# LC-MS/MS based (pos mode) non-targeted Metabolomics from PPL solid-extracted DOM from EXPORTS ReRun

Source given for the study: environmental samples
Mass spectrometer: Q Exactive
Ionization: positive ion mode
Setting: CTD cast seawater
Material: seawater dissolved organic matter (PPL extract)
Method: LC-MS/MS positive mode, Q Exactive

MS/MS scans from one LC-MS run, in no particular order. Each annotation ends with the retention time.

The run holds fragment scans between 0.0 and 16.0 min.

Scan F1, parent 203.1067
69.071/96 = C5H9+ (loss of C8H6O2); 77.006/85; 83.086/50 = C6H11+ (loss of C7H4O2); 97.101/82; 119.086/132 = C9H11+ (loss of C4H4O2)
133.102/45 = C10H13+ (loss of C3H2O2); 143.086/69 = C11H11+ (loss of C2H4O2); 147.080/52 = C10H11O+ (loss of C3H4O); 157.101/107 = C12H13+ (loss of CH2O2); 159.117/65 = C12H15+ (loss of CO2)
161.096/999 = C11H13O+ (loss of C2H2O); 175.112/68 = C12H15O+ (loss of CO); 185.096/48 = C13H13O+ (loss of H2O); 203.107/700 = precursor
Assignment: Ion formula C13H15O2+; adduct and structure open. Eluted at 438 s.

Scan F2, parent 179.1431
69.034/144 = C4H5O+ (loss of C8H14); 83.050/136 = C5H7O+ (loss of C7H12); 95.086/165 = C7H11+ (loss of C5H8O); 107.086/51 = C8H11+ (loss of C4H8O); 109.065/51 = C7H9O+ (loss of C5H10)
119.086/78 = C9H11+ (loss of C3H8O); 121.101/64 = C9H13+ (loss of C3H6O); 123.081/477 = C8H11O+ (loss of C4H8); 137.096/114 = C9H13O+ (loss of C3H6); 137.923/59
155.933/148; 155.975/144; 161.133/69 = C12H17+ (loss of H2O); 179.143/999 = precursor
Assignment: Ion C12H19O+, likely [M+H]+ of C12H18O; structure open. Eluted at 497 s.

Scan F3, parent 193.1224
57.071/718 = C4H9+ (loss of C8H8O2); 109.065/68 = C7H9O+ (loss of C5H8O); 119.085/34 = C9H11+ (loss of C3H6O2); 133.102/30 = C10H13+ (loss of C2H4O2); 137.060/245 = C8H9O2+ (loss of C4H8)
137.096/29 = C9H13O+ (loss of C3H4O); 147.117/29 = C11H15+ (loss of CH2O2); 193.122/999 = precursor
Assignment: Ion C12H17O2+, likely [M+H]+ of C12H16O2; structure open. Likely class: Benzene and substituted derivatives. Eluted at 517 s.
Possible structures for C12H16O2 [M+H]+ (probability): 3-tert-butyl-4-methoxybenzaldehyde, COc1ccc(C=O)cc1C(C)(C)C: 0.10 | 5-tert-butyl-2-methoxybenzaldehyde, COc1ccc(C(C)(C)C)cc1C=O: 0.05 | not listed: 0.85

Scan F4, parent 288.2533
57.071/73 = C4H9+; 70.066/148 = C4H8N+; 88.076/579 = C4H10NO+; 106.087/999 = C4H12NO2+ (loss of C12H22O); 227.201/219 = C14H27O2+ (loss of C2H7NO)
Assignment: Lauryl diethanolamide, C16H33NO3, [M+H]+, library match (level 2). SMILES CCCCCCCCCCCC(=O)N(CCO)CCO Branching and double-bond position are not determined by this spectrum. Eluted at 554 s.

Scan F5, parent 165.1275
69.034/92 = C4H5O+ (loss of C7H12); 69.070/66 = C5H9+ (loss of C6H8O); 81.070/229 = C6H9+ (loss of C5H8O); 95.086/88 = C7H11+ (loss of C4H6O); 105.070/168 = C8H9+ (loss of C3H8O)
107.086/51 = C8H11+ (loss of C3H6O); 109.065/205 = C7H9O+ (loss of C4H8); 109.101/62 = C8H13+ (loss of C3H4O); 119.085/135 = C9H11+ (loss of C2H6O); 121.101/106 = C9H13+ (loss of C2H4O)
123.080/83 = C8H11O+ (loss of C3H6); 141.978/104; 142.968/154; 165.127/999 = precursor
Assignment: Ion formula C11H17O+; adduct and structure open. Eluted at 481 s.

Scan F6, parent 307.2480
57.071/174 = C4H9+; 59.050/999 = C3H7O+; 115.112/56 = C7H15O+ (loss of C9H20O4); 121.101/47 = C9H13+ (loss of C7H22O5); 289.180/46
Assignment: Ion C16H35O5+, likely [M+H]+ of C16H34O5; structure open. Eluted at 490 s.
Possible structures for C16H34O5 [M+H]+ (probability): CCCCOCC(C)OCC(C)OCC(C)OCC(C)O: 0.30 | 3-[3-[3-(3-butoxypropoxy)propoxy]propoxy]propan-1-ol, CCCCOCCCOCCCOCCCOCCCO: 0.24 | 2-[2-[2-(2-butoxypropoxy)propoxy]propoxy]propan-1-ol, CCCCOC(C)COC(C)COC(C)COC(C)CO: 0.05 | not listed: 0.41

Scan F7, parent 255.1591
57.071/198 = C4H9+ (loss of C10H14O4); 95.086/85 = C7H11+ (loss of C7H12O4); 107.086/48 = C8H11+ (loss of C6H12O4); 109.102/265 = C8H13+ (loss of C6H10O4); 111.081/53 = C7H11O+ (loss of C7H12O3)
125.096/75 = C8H13O+ (loss of C6H10O3); 135.081/74 = C9H11O+ (loss of C5H12O3); 137.096/114 = C9H13O+ (loss of C5H10O3); 139.075/198 = C8H11O2+ (loss of C6H12O2); 149.132/155 = C11H17+ (loss of C3H6O4)
151.148/165 = C11H19+ (loss of C3H4O4); 167.143/114 = C11H19O+ (loss of C3H4O3); 191.143/57 = C13H19O+ (loss of CH2O2 + H2O); 195.138/999 = C12H19O2+ (loss of C2H4O2)
Assignment: Ion C14H23O4+, likely [M+H]+ of C14H22O4; structure open. Eluted at 463 s.

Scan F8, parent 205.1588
113.964/142; 123.081/999 = C8H11O+ (loss of C6H10); 131.975/98; 145.102/46 = C11H13+ (loss of C3H8O); 159.117/75 = C12H15+ (loss of C2H6O)
187.112/66; 205.159/56 = precursor
Assignment: Ion formula C14H21O+; adduct and structure open. Eluted at 534 s.

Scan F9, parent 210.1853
55.055/89 = C4H7+ (loss of C9H17NO); 56.050/145 = C3H6N+ (loss of C10H18O); 67.055/147 = C5H7+ (loss of C8H17NO); 69.070/104 = C5H9+ (loss of C8H15NO); 70.066/42 = C4H8N+ (loss of C9H16O)
81.070/191 = C6H9+ (loss of C7H15NO); 83.086/97 = C6H11+ (loss of C7H13NO); 93.070/48 = C7H9+ (loss of C6H15NO); 95.086/170 = C7H11+ (loss of C6H13NO); 97.102/49 = C7H13+ (loss of C6H11NO)
109.101/79 = C8H13+ (loss of C5H11NO); 151.937/53; 186.905/67; 210.185/999 = precursor
Assignment: Ion formula C13H24NO+; adduct and structure open. Eluted at 504 s.

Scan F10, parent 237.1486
57.071/68 = C4H9+ (loss of C10H12O3); 69.071/203 = C5H9+ (loss of C9H12O3); 83.086/67 = C6H11+ (loss of C8H10O3); 85.029/144 = C4H5O2+ (loss of C10H16O); 95.086/60 = C7H11+ (loss of C7H10O3)
109.065/63 = C7H9O+ (loss of C7H12O2); 113.024/999 = C5H5O3+ (loss of C9H16); 125.133/85 = C9H17+ (loss of C5H4O3); 131.033/43; 137.060/134 = C8H9O2+ (loss of C6H12O)
155.071/95 = C8H11O3+ (loss of C6H10); 217.786/54; 217.812/43; 237.147/68 = precursor
Assignment: Ion formula C14H21O3+; adduct and structure open. Eluted at 520 s.

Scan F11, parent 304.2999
58.066/383 = C3H8N+; 91.055/999 = C7H7+; 212.237/416 = C14H30N+ (loss of C7H8); 304.300/968 = precursor
Assignment: [M]+ of C21H38N: Benzododecinium, CCCCCCCCCCCC[N+](C)(C)Cc1ccccc1, or an isomer much like it. Likely class: Benzene and substituted derivatives. Eluted at 532 s.
Possible structures for C21H38N [M]+ (probability): Benzododecinium, CCCCCCCCCCCC[N+](C)(C)Cc1ccccc1: 0.97 | not listed: 0.03

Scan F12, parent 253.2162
55.055/184 = C4H7+ (loss of C12H22O2); 57.070/162 = C4H9+ (loss of C12H20O2); 67.055/377 = C5H7+ (loss of C11H22O2); 69.071/415 = C5H9+ (loss of C11H20O2); 81.070/750 = C6H9+ (loss of C10H20O2)
83.086/229 = C6H11+ (loss of C10H18O2); 95.086/999 = C7H11+ (loss of C9H18O2); 97.101/150 = C7H13+ (loss of C9H16O2); 109.102/519 = C8H13+ (loss of C8H16O2); 123.117/209 = C9H15+ (loss of C7H14O2)
137.096/122 = C9H13O+ (loss of C7H16O); 137.133/128 = C10H17+ (loss of C6H12O2); 217.195/132 = C16H25+ (loss of 2 H2O); 235.204/130
Assignment: Ion formula C16H29O2+; adduct and structure open. Eluted at 549 s.

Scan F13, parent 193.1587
67.055/304 = C5H7+ (loss of C8H14O); 81.070/526 = C6H9+ (loss of C7H12O); 93.070/336 = C7H9+ (loss of C6H12O); 95.086/683 = C7H11+ (loss of C6H10O); 105.070/235 = C8H9+ (loss of C5H12O)
107.086/234 = C8H11+ (loss of C5H10O); 109.101/310 = C8H13+ (loss of C5H8O); 119.086/420 = C9H11+ (loss of C4H10O); 133.101/412 = C10H13+ (loss of C3H8O); 135.117/165 = C10H15+ (loss of C3H6O)
147.117/258 = C11H15+ (loss of C2H6O); 149.132/285 = C11H17+ (loss of C2H4O); 175.148/836 = C13H19+ (loss of H2O); 193.159/999 = precursor
Assignment: Ion formula C13H21O+; adduct and structure open. May be an in-source fragment. Eluted at 522 s.

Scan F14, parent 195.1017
57.071/999 = C4H9+ (loss of C7H6O3); 67.055/71 = C5H7+ (loss of C6H8O3); 81.070/133 = C6H9+ (loss of C5H6O3); 93.070/82 = C7H9+ (loss of C4H6O3); 95.086/72 = C7H11+ (loss of C4H4O3)
107.086/91 = C8H11+ (loss of C3H4O3); 111.044/75 = C6H7O2+ (loss of C5H8O); 121.102/66 = C9H13+ (loss of C2H2O3); 135.117/105; 139.039/215 = C7H7O3+ (loss of C4H8)
149.096/109 = C10H13O+ (loss of CH2O2); 159.117/52; 177.127/56; 195.102/614 = precursor
Assignment: Ion C11H15O3+, likely [M+H]+ of C11H14O3; structure open. Eluted at 460 s.

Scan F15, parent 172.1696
57.071/101 = C4H9+ (loss of C6H13NO); 69.071/22 = C5H9+ (loss of C5H13NO); 71.086/40 = C5H11+ (loss of C5H11NO); 74.061/82 = C3H8NO+ (loss of C7H14); 85.102/16 = C6H13+ (loss of C4H9NO)
88.076/295 = C4H10NO+ (loss of C6H12); 90.904/64; 102.092/138 = C5H12NO+ (loss of C5H10); 116.107/37 = C6H14NO+ (loss of C4H8); 130.967/17
131.930/61; 148.977/46; 149.940/142; 172.170/999 = precursor
Assignment: Ion C10H22NO+, likely [M+H]+ of C10H21NO; structure open. Eluted at 496 s.
Possible structures for C10H21NO [M+H]+ (probability): Decanamide, CCCCCCCCCC(N)=O: 0.49 | not listed: 0.51

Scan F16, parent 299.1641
95.086/89 = C7H11+; 107.086/114 = C8H11+ (loss of C11H12O3); 119.086/180 = C9H11+ (loss of C10H12O3); 143.086/258 = C11H11+ (loss of C8H12O3); 157.101/141 = C12H13+ (loss of C7H10O3)
159.117/118 = C12H15+ (loss of C7H8O3); 173.096/118 = C12H13O+ (loss of C7H10O2); 183.116/91 = C14H15+ (loss of C5H8O3); 211.149/144 = C16H19+ (loss of C3H4O3); 225.164/439 = C17H21+ (loss of C2H2O3)
253.159/258 = C18H21O+ (loss of CH2O2); 271.169/280 = C18H23O2+ (loss of CO); 281.153/452 = C19H21O2+ (loss of H2O); 299.164/999 = precursor
Assignment: Ion formula C19H23O3+; adduct and structure open. Eluted at 458 s.

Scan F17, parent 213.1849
55.055/149 = C4H7+ (loss of C9H18O2); 67.055/236 = C5H7+ (loss of C8H18O2); 69.071/197 = C5H9+ (loss of C8H16O2); 71.050/189 = C4H7O+ (loss of C9H18O); 81.070/609 = C6H9+ (loss of C7H16O2)
83.086/228 = C6H11+ (loss of C7H14O2); 93.070/187 = C7H9+ (loss of C6H16O2); 95.086/999 = C7H11+ (loss of C6H14O2); 107.086/239 = C8H11+ (loss of C5H14O2); 109.102/151 = C8H13+ (loss of C5H12O2)
121.101/284; 135.117/249 = C10H15+ (loss of C3H10O2); 149.940/156; 213.185/728 = precursor
Assignment: Ion C13H25O2+, likely [M+H]+ of C13H24O2; structure open. Eluted at 539 s.

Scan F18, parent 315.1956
107.085/70 = C8H11+; 119.086/84 = C9H11+ (loss of C11H16O3); 147.117/50 = C11H15+ (loss of C9H12O3); 157.101/61 = C12H13+ (loss of C8H14O3); 159.117/84 = C12H15+ (loss of C8H12O3)
171.116/78 = C13H15+ (loss of C7H12O3); 197.097/55 = C14H13O+ (loss of C6H14O2); 209.133/109 = C16H17+ (loss of C4H10O3); 251.179/130; 255.138/71 = C17H19O2+ (loss of C3H8O)
269.154/76 = C18H21O2+ (loss of C2H6O); 269.189/69; 297.186/393 = C20H25O2+ (loss of H2O); 315.195/999 = precursor
Assignment: Ion formula C20H27O3+; adduct and structure open. Eluted at 486 s.

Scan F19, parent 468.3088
57.071/99 = C4H9+; 71.954/50; 74.097/999 = C4H12N+; 86.097/91 = C5H12N+; 89.060/90 = C4H9O2+
104.107/288 = C5H14NO+; 147.116/69 = C11H15+; 184.073/303 = C5H15NO4P+; 283.169/258; 303.332/144
339.231/70 = C16H36O5P+ (loss of C6H11NO2); 377.755/51
Assignment: Lipid: LPC 14:0 (C22H46NO7P, [M+H]+). Eluted at 553 s.

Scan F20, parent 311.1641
95.086/84 = C7H11+; 105.071/76 = C8H9+; 145.101/73 = C11H13+ (loss of C9H10O3); 159.116/77 = C12H15+ (loss of C8H8O3); 195.116/55
209.094/55; 209.133/124 = C16H17+ (loss of C4H6O3); 223.110/75; 223.148/76 = C17H19+ (loss of C3H4O3); 225.031/97
237.128/999 = C17H17O+ (loss of C3H6O2); 251.143/137 = C18H19O+ (loss of C2H4O2); 279.137/168; 311.163/312 = precursor
Assignment: Ion formula C20H23O3+; adduct and structure open. Eluted at 553 s.

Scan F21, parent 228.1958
55.055/225 = C4H7+ (loss of C9H19NO2); 67.055/330 = C5H7+ (loss of C8H19NO2); 69.070/218 = C5H9+ (loss of C8H17NO2); 81.070/435 = C6H9+ (loss of C7H17NO2); 83.086/383 = C6H11+ (loss of C7H15NO2)
93.070/111 = C7H9+ (loss of C6H17NO2); 95.086/999 = C7H11+ (loss of C6H15NO2); 97.102/241 = C7H13+ (loss of C6H13NO2); 109.101/553 = C8H13+ (loss of C5H13NO2); 119.086/92 = C9H11+ (loss of C4H15NO2)
133.101/124 = C10H13+ (loss of C3H13NO2); 151.148/78 = C11H19+ (loss of C2H7NO2); 175.148/333 = C13H19+ (loss of 2 H2O + NH3); 193.159/130 = C13H21O+ (loss of H2O + NH3)
Assignment: Ion formula C13H26NO2+; adduct and structure open. Likely class: Fatty Acyls. Eluted at 452 s.

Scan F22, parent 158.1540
55.935/26; 57.071/175 = C4H9+ (loss of C5H11NO); 74.061/19 = C3H8NO+ (loss of C6H12); 88.076/42 = C4H10NO+ (loss of C5H10); 102.092/459 = C5H12NO+ (loss of C4H8)
125.003/21; 158.154/999 = precursor
Assignment: Ion C9H20NO+, likely [M+H]+ of C9H19NO; structure open. Eluted at 436 s.

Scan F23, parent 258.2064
57.071/116 = C4H9+; 67.055/103 = C5H7+ (loss of C9H21NO3); 69.070/152 = C5H9+ (loss of C9H19NO3); 81.070/292 = C6H9+ (loss of C8H19NO3); 83.086/271 = C6H11+ (loss of C8H17NO3)
95.086/217 = C7H11+ (loss of C7H17NO3); 97.102/193 = C7H13+ (loss of C7H15NO3); 107.086/191 = C8H11+ (loss of C6H17NO3); 121.101/161 = C9H13+ (loss of C5H15NO3); 163.148/412 = C12H19+ (loss of C2H9NO3)
173.133/145 = C13H17+ (loss of CH11NO3); 180.175/417 = C12H22N+ (loss of C2H6O3); 181.159/203 = C12H21O+ (loss of C2H7NO2); 226.180/999 = C13H24NO2+ (loss of CH4O)
Assignment: Ion C14H28NO3+, likely [M+H]+ of C14H27NO3; structure open. Likely class: Fatty Acyls. Eluted at 508 s.
Possible structures for C14H27NO3 [M+H]+ (probability): COC(=O)CCCCCCCCCCCC(N)=O (in silico): 0.09 | 14-amino-14-oxotetradecanoic acid, NC(=O)CCCCCCCCCCCCC(=O)O (in silico): 0.03 | not listed: 0.88

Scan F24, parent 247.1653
59.037/394; 60.045/68 = C2H6NO+ (loss of C9H17NO3); 69.070/63 = C5H9+ (loss of C6H14N2O4); 72.045/999 = C3H6NO+ (loss of C8H17NO3); 83.086/61 = C6H11+ (loss of C5H12N2O4)
86.061/242 = C4H8NO+ (loss of C7H15NO3); 98.073/155; 114.092/183 = C6H12NO+ (loss of C5H11NO3); 124.087/146; 128.107/716 = C7H14NO+ (loss of C4H9NO3)
142.123/89 = C8H16NO+ (loss of C3H7NO3); 171.162/190; 187.111/47; 247.168/63 = precursor
Assignment: Ion C11H23N2O4+, likely [M+H]+ of C11H22N2O4; structure open. Eluted at 512 s.
Possible structures for C11H22N2O4 [M+H]+ (probability): NC(=O)CCCCCCCCCCO[N+](=O)[O-] (in silico): 0.10 | not listed: 0.90

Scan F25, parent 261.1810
55.019/69 = C3H3O+; 59.037/376; 60.045/61 = C2H6NO+; 69.070/47 = C5H9+ (loss of C7H16N2O4); 72.045/999 = C3H6NO+ (loss of C9H19NO3)
86.061/269 = C4H8NO+ (loss of C8H17NO3); 98.073/225; 100.076/114 = C5H10NO+ (loss of C7H15NO3); 114.092/179 = C6H12NO+ (loss of C6H13NO3); 128.107/495 = C7H14NO+ (loss of C5H11NO3)
142.123/402 = C8H16NO+ (loss of C4H9NO3); 156.138/101 = C9H18NO+ (loss of C3H7NO3); 185.178/205; 261.183/51 = precursor
Assignment: Ion C12H25N2O4+, likely [M+H]+ of C12H24N2O4; structure open. Eluted at 553 s.

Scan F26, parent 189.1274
105.070/51 = C8H9+ (loss of C5H8O); 107.906/36; 119.086/101 = C9H11+ (loss of C4H6O); 133.101/59 = C10H13+ (loss of C3H4O); 143.085/43 = C11H11+ (loss of C2H6O)
145.101/74 = C11H13+ (loss of C2H4O); 147.080/78 = C10H11O+ (loss of C3H6); 147.117/57 = C11H15+ (loss of C2H2O); 161.096/99 = C11H13O+ (loss of C2H4); 161.132/49 = C12H17+ (loss of CO)
165.982/34; 166.943/72; 174.104/198 = C12H14O+•; 189.127/999 = precursor
Assignment: Ion formula C13H17O+; adduct and structure open. Eluted at 494 s.

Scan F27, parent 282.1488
71.050/59 = C4H7O+; 167.086/912 = C13H11+ (loss of C5H9NO2); 194.096/74 = C14H12N+ (loss of C4H8O2); 195.080/999 = C14H11O+ (loss of C4H9NO); 212.107/268 = C14H14NO+ (loss of C4H6O)
Assignment: Ion C18H20NO2+, likely [M+H]+ of C18H19NO2; structure open. Eluted at 508 s.
Possible structures for C18H19NO2 [M+H]+ (probability): CCCC(=O)NC(C(=O)c1ccccc1)c1ccccc1 (in silico): 0.07 | 2-methyl-N-(2-oxo-1,2-diphenylethyl)propanamide, CC(C)C(=O)NC(C(=O)c1ccccc1)c1ccccc1: 0.05 | not listed: 0.88
